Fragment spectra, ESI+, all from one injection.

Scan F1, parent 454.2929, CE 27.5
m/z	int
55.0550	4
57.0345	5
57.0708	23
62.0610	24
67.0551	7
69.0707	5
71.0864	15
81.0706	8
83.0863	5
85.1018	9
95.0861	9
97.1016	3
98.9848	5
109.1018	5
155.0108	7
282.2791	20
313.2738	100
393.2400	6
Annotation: Assigned ions: 313.2738 C19H37O3+, 62.0610 C2H8NO+. Lipid: LPE 16:0 (C21H44NO7P, [M+H]+).

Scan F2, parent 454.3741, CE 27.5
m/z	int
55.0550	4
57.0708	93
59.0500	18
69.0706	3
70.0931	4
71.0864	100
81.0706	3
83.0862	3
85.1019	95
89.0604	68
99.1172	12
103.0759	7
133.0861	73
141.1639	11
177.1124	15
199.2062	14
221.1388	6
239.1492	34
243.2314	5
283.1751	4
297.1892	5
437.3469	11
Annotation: Likely formula C23H48O7 ([M+NH4]+, ion C23H52NO7+). Class: Organooxygen compounds.
Structure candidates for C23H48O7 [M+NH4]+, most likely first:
- CCCCCCCCCCOCC(C)OCCOCCOCCOCCOCCO (in silico), p=17%
- other, p=83%

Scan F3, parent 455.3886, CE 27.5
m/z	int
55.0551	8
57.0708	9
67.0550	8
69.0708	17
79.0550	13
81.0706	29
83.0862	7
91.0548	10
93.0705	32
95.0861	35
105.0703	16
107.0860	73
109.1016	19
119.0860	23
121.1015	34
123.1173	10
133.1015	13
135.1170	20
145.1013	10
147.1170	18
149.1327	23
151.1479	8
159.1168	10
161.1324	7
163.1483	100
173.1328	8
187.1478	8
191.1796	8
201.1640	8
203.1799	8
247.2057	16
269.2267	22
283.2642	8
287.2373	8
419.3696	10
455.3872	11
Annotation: Ion formula C31H51O2+; adduct and structure open. Class: Prenol lipids.

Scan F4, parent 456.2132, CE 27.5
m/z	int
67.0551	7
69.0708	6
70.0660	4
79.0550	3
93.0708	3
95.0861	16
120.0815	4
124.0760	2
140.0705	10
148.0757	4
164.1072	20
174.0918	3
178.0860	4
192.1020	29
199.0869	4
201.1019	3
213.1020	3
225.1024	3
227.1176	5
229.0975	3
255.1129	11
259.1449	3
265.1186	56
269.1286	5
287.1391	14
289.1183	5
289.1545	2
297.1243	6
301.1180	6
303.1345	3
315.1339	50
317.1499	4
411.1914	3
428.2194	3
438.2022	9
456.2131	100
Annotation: Main product ions: 315.1339 C17H19N2O4+, 265.1186 C13H17N2O4+. Ion formula C24H30N3O6+; adduct and structure open. Class: Tetrapyrroles and derivatives.

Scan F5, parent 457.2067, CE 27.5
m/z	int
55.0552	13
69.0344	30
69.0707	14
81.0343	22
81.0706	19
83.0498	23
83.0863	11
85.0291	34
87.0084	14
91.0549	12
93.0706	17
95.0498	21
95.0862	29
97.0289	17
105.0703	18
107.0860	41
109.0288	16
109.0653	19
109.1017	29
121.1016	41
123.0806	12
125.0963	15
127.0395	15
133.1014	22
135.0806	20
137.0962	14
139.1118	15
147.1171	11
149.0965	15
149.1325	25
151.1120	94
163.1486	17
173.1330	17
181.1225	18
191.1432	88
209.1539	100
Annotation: Ion formula C22H33O10+; adduct and structure open.

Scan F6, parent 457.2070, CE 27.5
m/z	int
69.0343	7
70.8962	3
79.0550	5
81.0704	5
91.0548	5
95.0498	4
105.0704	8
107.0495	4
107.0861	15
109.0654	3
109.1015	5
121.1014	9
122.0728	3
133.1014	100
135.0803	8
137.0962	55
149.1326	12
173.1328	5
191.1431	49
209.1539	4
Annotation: Fragments: 137.0962 C9H13O+, 133.1014 C10H13+. Ion formula C22H33O10+; adduct and structure open. Class: Fatty Acyls.

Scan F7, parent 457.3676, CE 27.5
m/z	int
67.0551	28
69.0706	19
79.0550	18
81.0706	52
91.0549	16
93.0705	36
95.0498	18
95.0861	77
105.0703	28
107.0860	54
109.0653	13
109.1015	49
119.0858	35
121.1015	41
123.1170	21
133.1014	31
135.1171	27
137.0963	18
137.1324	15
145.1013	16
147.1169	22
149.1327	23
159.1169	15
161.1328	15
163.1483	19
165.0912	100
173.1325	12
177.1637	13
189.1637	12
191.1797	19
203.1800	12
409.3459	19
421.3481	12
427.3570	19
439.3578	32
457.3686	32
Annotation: Likely formula C30H48O3 ([M+H]+, ion C30H49O3+).

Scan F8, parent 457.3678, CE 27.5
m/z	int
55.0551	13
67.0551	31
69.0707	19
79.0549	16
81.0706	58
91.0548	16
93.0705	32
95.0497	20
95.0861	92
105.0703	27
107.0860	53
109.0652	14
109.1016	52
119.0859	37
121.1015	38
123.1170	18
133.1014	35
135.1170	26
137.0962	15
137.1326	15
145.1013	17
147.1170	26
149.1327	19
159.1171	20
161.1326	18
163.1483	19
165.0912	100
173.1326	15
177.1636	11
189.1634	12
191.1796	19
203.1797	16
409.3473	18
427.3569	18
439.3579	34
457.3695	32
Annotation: Likely formula C30H48O3 ([M+H]+, ion C30H49O3+). Class: Prenol lipids.

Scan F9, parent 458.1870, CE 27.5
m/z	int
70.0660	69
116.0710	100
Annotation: Fragment formulas: 116.0710 C5H10NO2+, 70.0660 C4H8N+. Ion formula C17H32NO13+; adduct and structure open.

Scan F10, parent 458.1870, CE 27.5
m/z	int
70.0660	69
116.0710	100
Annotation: Fragments: 116.0710 C5H10NO2+, 70.0660 C4H8N+. Ion formula C17H32NO13+; adduct and structure open.

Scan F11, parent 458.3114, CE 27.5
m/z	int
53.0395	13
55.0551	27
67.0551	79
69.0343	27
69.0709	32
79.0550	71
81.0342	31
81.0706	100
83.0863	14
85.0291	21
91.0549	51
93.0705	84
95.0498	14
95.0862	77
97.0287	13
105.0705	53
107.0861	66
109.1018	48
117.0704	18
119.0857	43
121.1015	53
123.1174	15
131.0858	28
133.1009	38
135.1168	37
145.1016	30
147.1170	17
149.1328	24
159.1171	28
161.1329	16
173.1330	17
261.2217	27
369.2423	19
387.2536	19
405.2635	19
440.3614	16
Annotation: Likely formula C24H40O7 ([M+NH4]+, ion C24H44NO7+).

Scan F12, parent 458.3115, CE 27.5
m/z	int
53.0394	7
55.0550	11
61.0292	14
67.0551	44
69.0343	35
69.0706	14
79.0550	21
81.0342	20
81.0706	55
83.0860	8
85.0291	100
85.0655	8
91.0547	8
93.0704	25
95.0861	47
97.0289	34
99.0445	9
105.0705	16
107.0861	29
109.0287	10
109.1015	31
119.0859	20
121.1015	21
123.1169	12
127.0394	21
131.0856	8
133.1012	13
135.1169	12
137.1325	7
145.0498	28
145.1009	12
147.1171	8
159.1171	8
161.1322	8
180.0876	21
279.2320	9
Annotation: Ion formula C24H44NO7+; adduct and structure open.

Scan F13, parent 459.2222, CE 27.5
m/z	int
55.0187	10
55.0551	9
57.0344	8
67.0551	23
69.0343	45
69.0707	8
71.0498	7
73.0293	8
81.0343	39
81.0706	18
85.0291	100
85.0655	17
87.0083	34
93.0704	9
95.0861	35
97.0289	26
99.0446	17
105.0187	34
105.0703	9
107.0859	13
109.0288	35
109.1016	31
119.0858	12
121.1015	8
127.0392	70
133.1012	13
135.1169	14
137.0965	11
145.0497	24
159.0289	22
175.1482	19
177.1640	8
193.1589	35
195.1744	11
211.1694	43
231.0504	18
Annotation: Ion formula C22H35O10+; adduct and structure open.

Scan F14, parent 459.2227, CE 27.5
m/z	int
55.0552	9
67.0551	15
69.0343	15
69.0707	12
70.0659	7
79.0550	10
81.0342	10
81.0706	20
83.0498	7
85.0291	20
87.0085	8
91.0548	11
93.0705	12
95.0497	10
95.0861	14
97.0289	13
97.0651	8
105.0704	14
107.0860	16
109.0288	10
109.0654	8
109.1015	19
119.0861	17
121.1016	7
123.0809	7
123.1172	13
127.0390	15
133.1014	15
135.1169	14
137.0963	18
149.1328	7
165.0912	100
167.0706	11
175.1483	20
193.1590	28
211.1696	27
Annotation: Ion formula C22H35O10+; adduct and structure open.

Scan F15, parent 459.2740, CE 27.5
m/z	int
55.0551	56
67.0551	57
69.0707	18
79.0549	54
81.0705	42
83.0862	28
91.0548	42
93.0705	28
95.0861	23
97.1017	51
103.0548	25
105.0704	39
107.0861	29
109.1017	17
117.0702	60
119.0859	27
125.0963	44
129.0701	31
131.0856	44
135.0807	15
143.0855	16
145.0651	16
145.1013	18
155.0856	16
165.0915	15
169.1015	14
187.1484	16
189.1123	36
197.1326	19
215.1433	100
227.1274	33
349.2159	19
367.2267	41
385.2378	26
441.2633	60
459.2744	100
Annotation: Fragments: 215.1433 C15H19O+, 117.0702 C9H9+. Ion formula C27H39O6+; adduct and structure open.

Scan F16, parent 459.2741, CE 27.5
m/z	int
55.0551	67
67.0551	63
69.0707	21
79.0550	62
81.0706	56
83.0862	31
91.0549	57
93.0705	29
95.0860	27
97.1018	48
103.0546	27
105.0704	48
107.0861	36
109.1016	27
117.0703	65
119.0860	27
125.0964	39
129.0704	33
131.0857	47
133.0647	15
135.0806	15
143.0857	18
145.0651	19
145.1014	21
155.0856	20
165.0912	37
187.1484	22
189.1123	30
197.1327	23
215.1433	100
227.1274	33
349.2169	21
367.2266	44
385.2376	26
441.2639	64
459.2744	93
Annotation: Ion formula C27H39O6+; adduct and structure open.

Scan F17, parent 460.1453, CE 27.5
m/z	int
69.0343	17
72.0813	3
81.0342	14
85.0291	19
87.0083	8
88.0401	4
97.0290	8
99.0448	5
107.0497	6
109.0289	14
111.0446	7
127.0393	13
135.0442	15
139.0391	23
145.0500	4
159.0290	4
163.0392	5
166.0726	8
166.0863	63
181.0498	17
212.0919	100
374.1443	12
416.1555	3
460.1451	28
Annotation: Fragments: 212.0919 C10H14NO4+, 166.0863 C9H12NO2+, 139.0391 C7H7O3+. Likely formula C19H25NO12 ([M+H]+, ion C19H26NO12+).

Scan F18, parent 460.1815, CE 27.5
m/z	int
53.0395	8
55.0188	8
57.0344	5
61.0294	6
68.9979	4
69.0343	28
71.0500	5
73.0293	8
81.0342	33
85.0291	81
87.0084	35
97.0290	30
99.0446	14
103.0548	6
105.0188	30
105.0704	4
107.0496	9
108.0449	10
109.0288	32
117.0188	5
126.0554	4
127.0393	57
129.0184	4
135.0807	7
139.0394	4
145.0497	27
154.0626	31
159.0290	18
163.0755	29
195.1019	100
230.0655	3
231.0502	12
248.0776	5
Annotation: Likely formula C20H26O11 ([M+NH4]+, ion C20H30NO11+).
Structure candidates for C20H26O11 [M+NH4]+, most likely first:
- C=CCc1cc(OC)c(OC2OC(COC(=O)CC(=O)O)C(O)C(O)C2O)c(OC)c1 (in silico), p=11%
- other, p=89%

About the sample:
Study organism: Pterocarpus macrocarpus
Acquired on: Q Exactive
Data set: Reference metabolome of Pterocarpus macrocarpus, several tissues, redundant spectra removed
